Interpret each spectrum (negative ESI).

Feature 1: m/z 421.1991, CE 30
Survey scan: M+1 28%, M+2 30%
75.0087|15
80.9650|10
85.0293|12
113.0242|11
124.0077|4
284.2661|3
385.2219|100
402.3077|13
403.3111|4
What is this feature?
C20H34ClO7-; most likely C20H34O7 as [M+Cl]-. No structure assigned. Another ion of the same compound would help confirm this. (p = 0.91). Observed at 307 s.
Peak assignments: m/z 75.0087 C2H3O3-; m/z 85.0293 C4H5O2-; m/z 113.0242 C5H5O3-; m/z 385.2219 C20H33O7- loss of HCl

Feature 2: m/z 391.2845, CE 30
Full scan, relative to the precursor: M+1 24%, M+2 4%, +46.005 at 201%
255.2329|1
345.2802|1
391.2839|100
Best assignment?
The ion is C24H39O4-. (p = 0.99). Observed at 308 s.
Peak assignments: m/z 255.2329 C16H31O2- loss of C8H8O2; m/z 345.2802 C23H37O2- loss of CH2O2; m/z 391.2839 precursor

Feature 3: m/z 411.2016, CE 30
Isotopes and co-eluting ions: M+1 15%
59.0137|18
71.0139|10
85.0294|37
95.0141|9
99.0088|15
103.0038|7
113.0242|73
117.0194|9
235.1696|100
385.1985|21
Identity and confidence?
C21H31O8-; most likely C21H32O8 as [M-H]-. No structure assigned. (p = 0.96). Observed at 309 s.
Possible structures for C21H32O8 [M-H]- (probability): CC(C)=CCCC(C)=CCCC(C)=CC(=O)OC1OC(C(=O)O)C(O)C(O)C1O (in silico) 12%; other 88%
Peak assignments: m/z 59.0137 C2H3O2-; m/z 71.0139 C3H3O2-; m/z 85.0294 C4H5O2-; m/z 95.0141 C5H3O2-; m/z 99.0088 C4H3O3-; m/z 103.0038 C3H3O4-; m/z 113.0242 C5H5O3-; m/z 117.0194 C4H5O4-; m/z 235.1696 C15H23O2- loss of C6H8O6

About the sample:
Sample origin: Mus musculus
Acquired on: Thermo Orbitrap Exploris 120
Run details: strain: C57BL/6J; material: ileal contents; time: 8 weeks; dose: 0 mg/kg; extract: 80% methanol-water; treatment: saline control (gavage)
Title: High fluoride exposure disrupts the intestinal microbiota and induces intestinal barrier damage
Accession: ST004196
